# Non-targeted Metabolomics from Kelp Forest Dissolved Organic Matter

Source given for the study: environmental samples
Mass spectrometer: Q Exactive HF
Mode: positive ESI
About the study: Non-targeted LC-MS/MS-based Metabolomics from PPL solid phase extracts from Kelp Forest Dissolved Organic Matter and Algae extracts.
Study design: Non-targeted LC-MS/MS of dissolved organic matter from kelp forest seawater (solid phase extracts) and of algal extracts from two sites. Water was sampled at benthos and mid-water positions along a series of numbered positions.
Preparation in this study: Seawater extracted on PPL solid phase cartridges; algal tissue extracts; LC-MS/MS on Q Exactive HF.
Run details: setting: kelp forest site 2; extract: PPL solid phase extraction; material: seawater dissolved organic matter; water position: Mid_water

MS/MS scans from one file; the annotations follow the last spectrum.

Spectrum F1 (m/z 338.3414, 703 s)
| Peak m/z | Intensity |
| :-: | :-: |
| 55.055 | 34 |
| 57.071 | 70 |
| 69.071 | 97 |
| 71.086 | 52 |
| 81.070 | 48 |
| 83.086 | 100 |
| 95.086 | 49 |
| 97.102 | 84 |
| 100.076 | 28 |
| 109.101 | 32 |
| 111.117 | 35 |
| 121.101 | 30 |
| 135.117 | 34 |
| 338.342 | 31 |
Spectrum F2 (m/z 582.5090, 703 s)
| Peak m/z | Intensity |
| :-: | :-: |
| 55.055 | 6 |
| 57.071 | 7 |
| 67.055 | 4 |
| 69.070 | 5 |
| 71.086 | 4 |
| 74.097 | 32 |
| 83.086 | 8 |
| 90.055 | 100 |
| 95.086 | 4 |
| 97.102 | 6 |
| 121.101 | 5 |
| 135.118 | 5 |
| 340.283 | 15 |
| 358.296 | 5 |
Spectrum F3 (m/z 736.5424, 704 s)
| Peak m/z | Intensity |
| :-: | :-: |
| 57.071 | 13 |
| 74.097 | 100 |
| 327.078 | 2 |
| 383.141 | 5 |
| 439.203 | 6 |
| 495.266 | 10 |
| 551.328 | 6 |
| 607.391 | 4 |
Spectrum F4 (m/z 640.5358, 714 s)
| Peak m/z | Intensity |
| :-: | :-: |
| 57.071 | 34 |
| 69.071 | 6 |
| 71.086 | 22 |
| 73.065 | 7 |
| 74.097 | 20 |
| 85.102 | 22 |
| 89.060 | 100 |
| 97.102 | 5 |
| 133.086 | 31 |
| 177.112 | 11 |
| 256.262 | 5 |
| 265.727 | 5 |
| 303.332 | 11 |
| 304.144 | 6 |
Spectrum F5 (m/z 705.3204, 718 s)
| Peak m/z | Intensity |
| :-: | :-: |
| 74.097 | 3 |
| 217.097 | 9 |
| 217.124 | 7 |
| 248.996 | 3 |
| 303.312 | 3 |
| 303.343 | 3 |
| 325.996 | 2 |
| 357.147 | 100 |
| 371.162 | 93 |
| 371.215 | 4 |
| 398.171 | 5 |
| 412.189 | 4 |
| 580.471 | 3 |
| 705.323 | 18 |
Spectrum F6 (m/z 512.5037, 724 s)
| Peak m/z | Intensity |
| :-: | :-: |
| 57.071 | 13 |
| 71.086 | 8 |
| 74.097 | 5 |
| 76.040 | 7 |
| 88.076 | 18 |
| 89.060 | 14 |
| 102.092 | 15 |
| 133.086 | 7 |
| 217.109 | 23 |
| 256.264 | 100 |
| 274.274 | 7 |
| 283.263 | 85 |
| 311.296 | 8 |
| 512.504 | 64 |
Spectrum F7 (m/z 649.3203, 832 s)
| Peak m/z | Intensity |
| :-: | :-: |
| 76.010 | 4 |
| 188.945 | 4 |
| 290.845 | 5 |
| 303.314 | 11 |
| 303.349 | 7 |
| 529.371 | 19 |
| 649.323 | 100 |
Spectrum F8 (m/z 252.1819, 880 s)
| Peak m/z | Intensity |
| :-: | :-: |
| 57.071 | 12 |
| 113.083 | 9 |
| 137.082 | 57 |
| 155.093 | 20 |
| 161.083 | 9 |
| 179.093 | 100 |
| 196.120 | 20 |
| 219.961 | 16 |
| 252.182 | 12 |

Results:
F1 (338.3414): Composition C22H44NO+; not identified further. Class: Fatty Acyls. May be an in-source fragment. Confidence 1.00.
Peak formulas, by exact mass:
m/z 55.055 C4H7+
m/z 57.071 C4H9+
m/z 69.071 C5H9+
m/z 71.086 C5H11+
m/z 81.070 C6H9+
m/z 83.086 C6H11+
m/z 95.086 C7H11+
m/z 97.102 C7H13+
m/z 100.076 C5H10NO+
m/z 109.101 C8H13+
m/z 111.117 C8H15+
m/z 121.101 C9H13+
m/z 135.117 C10H15+
m/z 338.342 C22H44NO+ (precursor)
F2 (582.5090): Best ion formula, uncertain: C35H68NO5+.
Peak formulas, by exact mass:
m/z 55.055 C4H7+
m/z 57.071 C4H9+
m/z 69.070 C5H9+
m/z 71.086 C5H11+
m/z 74.097 C4H12N+
m/z 83.086 C6H11+
m/z 90.055 C3H8NO2+
m/z 95.086 C7H11+
m/z 97.102 C7H13+
m/z 121.101 C9H13+
m/z 135.118 C10H15+
m/z 358.296 C20H40NO4+
F3 (736.5424): Unassigned.
F4 (640.5358): Composition C34H74NO9+; not identified further. Confidence 0.98.
Peak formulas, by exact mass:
m/z 57.071 C4H9+
m/z 69.071 C5H9+
m/z 71.086 C5H11+
m/z 73.065 C4H9O+
m/z 85.102 C6H13+
m/z 97.102 C7H13+
F5 (705.3204): C37H43F2N6O6+ fits the precursor and fragments; [M+H]+ of C37H42F2N6O6. Structure not assigned.
Peak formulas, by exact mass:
m/z 217.097 C12H13N2O2+
m/z 705.323 C37H43F2N6O6+ (precursor)
F6 (512.5037): Composition C32H66NO3+; not identified further.
Peak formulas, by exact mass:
m/z 57.071 C4H9+
m/z 71.086 C5H11+
m/z 74.097 C4H12N+
m/z 76.040 C2H6NO2+
m/z 88.076 C4H10NO+
m/z 102.092 C5H12NO+
m/z 256.264 C16H34NO+
m/z 274.274 C16H36NO2+
m/z 283.263 C18H35O2+
m/z 311.296 C20H39O2+
m/z 512.504 C32H66NO3+ (precursor)
F7 (649.3203): Unassigned.
F8 (252.1819): Likely formula C12H21N5O ([M+H]+, ion C12H22N5O+).
Peak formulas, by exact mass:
m/z 57.071 C4H9+
m/z 113.083 C4H9N4+
m/z 137.082 C6H9N4+
m/z 155.093 C6H11N4O+ (loss of C6H11N)
m/z 179.093 C8H11N4O+ (loss of C4H11N)
m/z 196.120 C8H14N5O+ (loss of C4H8)
m/z 252.182 C12H22N5O+ (precursor)
